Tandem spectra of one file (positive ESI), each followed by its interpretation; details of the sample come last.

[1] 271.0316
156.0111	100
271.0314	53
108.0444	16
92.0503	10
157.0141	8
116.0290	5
[M+H]+, C9H10N4O2S2, Cc1nnc(NS(=O)(=O)c2ccc(N)cc2)s1, sulfamethizole [level 2]. Class: Benzenoids > Benzene and substituted derivatives. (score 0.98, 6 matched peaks). Retention time: 2.2 min.
Assigned peaks: 271.0314 precursor; 156.0111 C6H6NO2S+ (piece *S(=O)(=O)c1ccc(N)cc1); 108.0444 C6H6NO+; 92.0503 C6H6N+ (piece *c1ccc(N)cc1)

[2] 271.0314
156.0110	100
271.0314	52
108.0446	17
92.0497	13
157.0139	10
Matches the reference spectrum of sulfamethizole. Formula C9H10N4O2S2, ion [M+H]+, structure Cc1nnc(NS(=O)(=O)c2ccc(N)cc2)s1. Compound class: Benzenoids / Benzene and substituted derivatives. Retention time: 2.2 min.
Assigned peaks: 271.0314 precursor; 156.0110 C6H6NO2S+ (piece *S(=O)(=O)c1ccc(N)cc1); 108.0446 C6H6NO+; 92.0497 C6H6N+ (piece *c1ccc(N)cc1)

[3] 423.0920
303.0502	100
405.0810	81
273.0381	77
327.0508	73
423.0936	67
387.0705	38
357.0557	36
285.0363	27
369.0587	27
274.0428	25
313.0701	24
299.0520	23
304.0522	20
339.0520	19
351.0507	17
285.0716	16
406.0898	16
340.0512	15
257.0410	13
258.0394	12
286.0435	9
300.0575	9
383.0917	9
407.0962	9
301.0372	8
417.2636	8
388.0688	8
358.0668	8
Formula C19H18O11, ion [M+H]+. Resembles Mangiferin (O=c1c2cc(O)c(O)cc2oc2cc(O)c(C3OC(CO)C(O)C(O)C3O)c(O)c12) but not peak for peak; possibly an isomer. Alternative with the same formula: 2-C-beta-Glucofuranosylmangiferin (O=c1c2cc(O)c(O)cc2oc2cc(O)c(C3OC(C(O)CO)C(O)C3O)c(O)c12). Class: Organoheterocyclic compounds > Benzopyrans. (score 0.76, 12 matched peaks). Retention time: 2.3 min.
Assigned peaks: 423.0936 precursor; 405.0810 C19H17O10+ (loss of H2O); 387.0705 C19H15O9+ (loss of 2 H2O); 369.0587 C19H13O8+ (loss of 3 H2O); 351.0507 C19H11O7+ (loss of H8O4); 339.0520 C18H11O7+ (loss of CH8O4); 327.0508 C17H11O7+ (loss of C2H8O4); 313.0701 C17H13O6+; 303.0502 C15H11O7+; 273.0381 C14H9O6+

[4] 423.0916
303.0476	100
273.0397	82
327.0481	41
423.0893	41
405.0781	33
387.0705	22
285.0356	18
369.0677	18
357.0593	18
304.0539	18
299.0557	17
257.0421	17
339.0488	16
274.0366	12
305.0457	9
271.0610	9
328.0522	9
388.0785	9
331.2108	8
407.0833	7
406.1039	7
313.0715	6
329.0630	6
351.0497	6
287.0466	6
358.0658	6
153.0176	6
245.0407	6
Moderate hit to Mangiferin, O=c1c2cc(O)c(O)cc2oc2cc(O)c(C3OC(CO)C(O)C(O)C3O)c(O)c12; C19H18O11 as [M+H]+. The formula is firmer than the structure. Ambiguous: 2-C-beta-Glucofuranosylmangiferin (O=c1c2cc(O)c(O)cc2oc2cc(O)c(C3OC(C(O)CO)C(O)C3O)c(O)c12) fits too. Compound class: Organoheterocyclic compounds / Benzopyrans. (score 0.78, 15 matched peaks). Retention time: 2.3 min.
Assigned peaks: 423.0893 precursor; 387.0705 C19H15O9+ (loss of 2 H2O); 357.0593 C18H13O8+ (loss of CH6O3); 351.0497 C19H11O7+ (loss of H8O4); 339.0488 C18H11O7+ (loss of CH8O4); 327.0481 C17H11O7+ (loss of C2H8O4); 313.0715 C17H13O6+; 303.0476 C15H11O7+; 299.0557 C16H11O6+; 273.0397 C14H9O6+

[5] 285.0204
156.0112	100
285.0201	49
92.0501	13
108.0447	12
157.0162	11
Sulfachloropyridazine, C10H9ClN4O2S, [M+H]+, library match (level 2). SMILES Nc1ccc(S(=O)(=O)Nc2ccc(Cl)nn2)cc1 The spectrum does not separate it from Sulfaclozine (Nc1ccc(S(=O)(=O)Nc2cncc(Cl)n2)cc1). Compound class: Benzenoids / Benzene and substituted derivatives. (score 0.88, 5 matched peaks). Retention time: 2.5 min.
Assigned peaks: 285.0201 precursor; 156.0112 C6H6NO2S+; 108.0447 C6H6NO+; 92.0501 C6H6N+

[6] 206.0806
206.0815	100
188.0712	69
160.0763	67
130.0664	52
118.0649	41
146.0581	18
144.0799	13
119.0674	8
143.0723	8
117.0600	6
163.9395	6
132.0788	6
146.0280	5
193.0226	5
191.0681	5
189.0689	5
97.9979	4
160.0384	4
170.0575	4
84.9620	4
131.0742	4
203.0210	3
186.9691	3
Level 2: Indolelactic acid | C11H11NO3 | [M+H]+ | O=C(O)C(O)Cc1c[nH]c2ccccc12. Compound class: Organoheterocyclic compounds > Indoles and derivatives. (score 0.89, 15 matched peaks). Retention time: 2.6 min.
Assigned peaks: 206.0815 precursor; 188.0712 C11H10NO2+ (loss of H2O); 160.0763 C10H10NO+ (loss of CH2O2); 144.0799 C10H10N+ (loss of CH2O3); 130.0664 C9H8N+ indolylmethyl (quinolinium); 118.0649 C8H8N+ (piece *c1c[nH]c2ccccc12)

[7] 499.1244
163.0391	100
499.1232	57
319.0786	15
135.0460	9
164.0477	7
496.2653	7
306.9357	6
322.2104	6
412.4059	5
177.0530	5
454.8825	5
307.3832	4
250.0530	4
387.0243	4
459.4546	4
Ion formula C25H23O11+; adduct and structure open. Estimated probability 0.96. Retention time: 2.9 min.
Assigned peaks: 499.1232 precursor; 163.0391 C9H7O3+

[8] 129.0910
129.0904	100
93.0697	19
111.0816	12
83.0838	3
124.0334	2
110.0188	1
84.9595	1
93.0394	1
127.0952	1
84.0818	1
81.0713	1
Likely formula C7H12O2 ([M+H]+, ion C7H13O2+). Estimated probability 0.93. Retention time: 3.2 min.
Assigned peaks: 129.0904 precursor; 111.0816 C7H11O+ (loss of H2O); 93.0697 C7H9+ (loss of 2 H2O)
Candidates for C7H12O2 [M+H]+, with the chance of each: Cyclohexanecarboxylic acid, O=C(O)C1CCCCC1 0.17; 5-propyloxolan-2-one, CCCC1CCC(=O)O1 0.07; 2,6-Heptanedione, CC(=O)CCCC(C)=O 0.05; 5-Methylhexane-2,3-dione, CC(=O)C(=O)CC(C)C 0.05; something else 0.66

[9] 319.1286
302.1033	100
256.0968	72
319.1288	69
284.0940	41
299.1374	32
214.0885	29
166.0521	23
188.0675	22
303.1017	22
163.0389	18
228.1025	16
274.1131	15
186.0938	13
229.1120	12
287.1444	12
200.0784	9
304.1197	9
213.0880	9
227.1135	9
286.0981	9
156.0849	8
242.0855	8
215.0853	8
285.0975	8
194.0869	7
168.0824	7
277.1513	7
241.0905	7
Ion formula C16H19N2O5+; adduct and structure open. Estimated probability 0.98. Retention time: 3.3 min.
Assigned peaks: 319.1288 precursor; 302.1033 C16H16NO5+ (loss of NH3); 284.0940 C16H14NO4+ (loss of H2O + NH3); 256.0968 C15H14NO3+ (loss of CH5NO2); 228.1025 C14H14NO2+ (loss of C2H5NO3); 213.0880 C9H13N2O4+; 163.0389 C9H7O3+

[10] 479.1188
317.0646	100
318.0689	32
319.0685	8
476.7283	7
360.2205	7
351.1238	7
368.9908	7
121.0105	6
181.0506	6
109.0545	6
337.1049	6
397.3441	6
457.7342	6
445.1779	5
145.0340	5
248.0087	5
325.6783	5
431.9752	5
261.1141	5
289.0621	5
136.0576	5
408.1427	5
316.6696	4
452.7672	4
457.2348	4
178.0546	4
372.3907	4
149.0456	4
Ion formula C22H23O12+; adduct and structure open. Class: Flavonoids. Estimated probability 0.99. Retention time: 3.4 min.
Assigned peaks: 337.1049 C20H17O5+; 317.0646 C16H13O7+; 261.1141 C15H17O4+; 181.0506 C9H9O4+; 149.0456 C5H9O5+

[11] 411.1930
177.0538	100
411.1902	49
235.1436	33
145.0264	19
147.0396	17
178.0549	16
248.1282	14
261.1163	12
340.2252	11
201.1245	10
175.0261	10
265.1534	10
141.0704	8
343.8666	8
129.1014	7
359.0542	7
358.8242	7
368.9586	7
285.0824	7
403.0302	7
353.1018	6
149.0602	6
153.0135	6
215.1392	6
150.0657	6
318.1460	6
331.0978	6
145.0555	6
Likely formula C23H26N2O5 ([M+H]+, ion C23H27N2O5+). Class: Cinnamic acids and derivatives. Estimated probability 0.96. Retention time: 3.4 min.
Assigned peaks: 411.1902 precursor; 265.1534 C14H21N2O3+; 248.1282 C14H18NO3+; 235.1436 C13H19N2O2+; 215.1392 C10H19N2O3+; 201.1245 C9H17N2O3+; 177.0538 C10H9O3+; 149.0602 C9H9O2+; 147.0396 C4H7N2O4+; 141.0704 C11H9+; 129.1014 C6H13N2O+
Candidates for C23H26N2O5 [M+H]+, with the chance of each: COc1cc(C=CC(=O)NCCCCNC(=O)C=Cc2ccc(O)cc2)ccc1O 0.39; Coumaroyl feruloylputrescine, COc1cc(C=CC(=O)N(CCCCN)C(=O)C=Cc2ccc(O)cc2)ccc1O 0.04; something else 0.57

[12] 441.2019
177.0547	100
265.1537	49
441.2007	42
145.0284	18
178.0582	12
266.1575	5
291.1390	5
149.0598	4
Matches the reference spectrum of Diferuloyl putrescine. Formula C24H28N2O6, ion [M+H]+, structure COc1cc(C=CC(=O)NCCCCNC(=O)C=Cc2ccc(O)c(OC)c2)ccc1O. Compound class: Phenols. Retention time: 3.5 min.
Assigned peaks: 441.2007 precursor; 291.1390 C20H19O2+; 265.1537 C14H21N2O3+ (piece *NCCCCNC(=O)C=Cc1ccc(O)c(OC)c1); 177.0547 C10H9O3+ feruloyl acylium; 149.0598 C9H9O2+ (piece *C=Cc1ccc(O)c(OC)c1); 145.0284 C9H5O2+

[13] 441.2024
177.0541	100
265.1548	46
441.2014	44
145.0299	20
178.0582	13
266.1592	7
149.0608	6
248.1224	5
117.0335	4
C24H28N2O6, [M+H]+: Diferuloyl putrescine or an isomer (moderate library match). COc1cc(C=CC(=O)NCCCCNC(=O)C=Cc2ccc(O)c(OC)c2)ccc1O. (Phenols). Retention time: 3.5 min.
Assigned peaks: 441.2014 precursor; 265.1548 C14H21N2O3+; 177.0541 C10H9O3+; 149.0608 C9H9O2+; 117.0335 C8H5O+

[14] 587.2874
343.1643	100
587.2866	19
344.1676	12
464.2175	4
Likely formula C33H38N4O6 ([M+H]+, ion C33H39N4O6+). Class: Tetrapyrroles and derivatives. Estimated probability 0.94. Retention time: 3.6 min.
Assigned peaks: 587.2866 precursor; 464.2175 C26H30N3O5+; 343.1643 C19H23N2O4+
Candidates for C33H38N4O6 [M+H]+, with the chance of each: C=CC1=C(C)C(Cc2[nH]c(C=C3N=C(CC4NC(=O)C(C)=C4C=C)C(C)=C3CCC(=O)O)c(CCC(=O)O)c2C)NC1=O (in silico) 0.13; something else 0.87

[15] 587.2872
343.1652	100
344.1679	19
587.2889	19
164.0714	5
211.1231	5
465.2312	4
Likely formula C33H38N4O6 ([M+H]+, ion C33H39N4O6+). Class: Tetrapyrroles and derivatives. Estimated probability 0.95. Retention time: 3.6 min.
Assigned peaks: 587.2889 precursor; 343.1652 C19H23N2O4+; 211.1231 C14H15N2+; 164.0714 C9H10NO2+
Candidates for C33H38N4O6 [M+H]+, with the chance of each: C=CC1=C(C)C(Cc2[nH]c(C=C3N=C(CC4NC(=O)C(C)=C4C=C)C(C)=C3CCC(=O)O)c(CCC(=O)O)c2C)NC1=O (in silico) 0.13; something else 0.87

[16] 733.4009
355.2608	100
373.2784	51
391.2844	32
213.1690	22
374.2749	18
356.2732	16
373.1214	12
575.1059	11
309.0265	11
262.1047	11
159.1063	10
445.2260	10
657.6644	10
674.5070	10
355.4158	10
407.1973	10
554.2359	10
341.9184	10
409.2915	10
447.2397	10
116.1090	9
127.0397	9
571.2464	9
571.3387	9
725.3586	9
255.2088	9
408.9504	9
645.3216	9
Ion formula C36H61O15+; adduct and structure open. Estimated probability 0.94. Retention time: 3.8 min.
Assigned peaks: 445.2260 C18H37O12+; 391.2844 C24H39O4+; 373.1214 C27H17O2+; 355.2608 C24H35O2+; 309.0265 C13H9O9+; 255.2088 C19H27+; 127.0397 C6H7O3+

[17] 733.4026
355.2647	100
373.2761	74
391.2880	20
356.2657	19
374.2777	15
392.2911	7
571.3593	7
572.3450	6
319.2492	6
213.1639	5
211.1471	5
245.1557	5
Likely formula C36H60O15 ([M+H]+, ion C36H61O15+). Class: Steroids and steroid derivatives. Estimated probability 0.93. Retention time: 3.8 min.
Assigned peaks: 571.3593 C34H51O7+; 373.2761 C24H37O3+; 355.2647 C24H35O2+; 319.2492 C17H35O5+; 245.1557 C16H21O2+; 213.1639 C16H21+; 211.1471 C16H19+
Candidates for C36H60O15 [M+H]+, with the chance of each: CC(CCC(=O)O)C1CCC2C3C(O)CC4CC(OC5OC(CO)C(OC6OC(CO)C(O)C(O)C6O)C(O)C5O)CCC4(C)C3CC(O)C12C (in silico) 0.16; CC(CCC(=O)O)C1CCC2C3C(OC4OC(CO)C(O)C(O)C4O)CC4CC(O)CCC4(C)C3CC(OC3OC(CO)C(O)C(O)C3O)C12C 0.07; CC(CCC(=O)O)C1CCC2C3C(O)CC4CC(OC5OC(CO)C(O)C(OC6OC(CO)C(O)C(O)C6O)C5O)CCC4(C)C3CC(O)C12C (in silico) 0.05; something else 0.72

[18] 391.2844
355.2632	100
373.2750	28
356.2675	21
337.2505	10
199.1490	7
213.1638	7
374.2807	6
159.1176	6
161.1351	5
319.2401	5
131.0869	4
Ion formula C24H39O4+; adduct and structure open. Class: Steroids and steroid derivatives. Estimated probability 1.00. Retention time: 4.0 min.
Assigned peaks: 373.2750 C24H37O3+ (loss of H2O); 355.2632 C24H35O2+ (loss of 2 H2O); 337.2505 C24H33O+ (loss of 3 H2O); 319.2401 C24H31+ (loss of H8O4); 213.1638 C16H21+; 199.1490 C15H19+; 159.1176 C12H15+; 131.0869 C10H11+

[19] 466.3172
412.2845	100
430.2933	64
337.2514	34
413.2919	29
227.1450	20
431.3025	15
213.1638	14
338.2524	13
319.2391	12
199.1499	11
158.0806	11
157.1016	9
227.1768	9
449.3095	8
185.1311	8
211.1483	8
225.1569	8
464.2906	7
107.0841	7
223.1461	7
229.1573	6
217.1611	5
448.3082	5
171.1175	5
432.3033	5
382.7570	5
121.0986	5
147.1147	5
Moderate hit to glycocholic acid, C(NC(=O)CCC(C)C1CCC2C3C(O)CC4CC(O)CCC4(C)C3CC(O)C12C)C(=O)O; C26H43NO6 as [M+H]+. The formula is firmer than the structure. Class: Lipids and lipid-like molecules > Steroids and steroid derivatives. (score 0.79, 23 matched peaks). Retention time: 4.1 min.
Assigned peaks: 448.3082 C26H42NO5+ (loss of H2O); 430.2933 C26H40NO4+ (loss of 2 H2O); 413.2919 C23H41O6+ (loss of C3H3N); 412.2845 C26H38NO3+ (loss of 3 H2O); 337.2514 C24H33O+; 229.1573 C16H21O+; 227.1450 C16H19O+; 213.1638 C16H21+; 211.1483 C16H19+; 199.1499 C15H19+; 185.1311 C14H17+; 171.1175 C13H15+; 158.0806 C7H12NO3+; 157.1016 C12H13+

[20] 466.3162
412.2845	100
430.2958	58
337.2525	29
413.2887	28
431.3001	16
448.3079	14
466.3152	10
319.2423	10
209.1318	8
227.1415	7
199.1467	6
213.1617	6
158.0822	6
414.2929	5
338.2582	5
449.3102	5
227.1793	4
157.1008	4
glycocholic acid, C26H43NO6, [M+H]+, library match (level 2). SMILES CC(CCC(=O)NCC(=O)O)C1CCC2C3C(O)CC4CC(O)CCC4(C)C3CC(O)C12C. Belongs to Steroids and steroid derivatives. Retention time: 4.1 min.
Assigned peaks: 466.3152 precursor; 448.3079 C26H42NO5+ (loss of H2O); 430.2958 C26H40NO4+ (loss of 2 H2O); 412.2845 C26H38NO3+ (loss of 3 H2O); 337.2525 C24H33O+; 319.2423 C24H31+; 227.1793 C17H23+; 227.1415 C16H19O+; 209.1318 C16H17+; 199.1467 C15H19+; 158.0822 C7H12NO3+ (piece *C(C)CCC(=O)NCC(=O)O); 157.1008 C12H13+

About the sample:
Sample origin: Homo sapiens
Mass spectrometer: impact
Clinical group: healthy
Time: day 24
Material: feces
Method: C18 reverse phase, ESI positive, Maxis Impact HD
Extract: ethanol-water (9:1)
Project: Malawi Legume Study
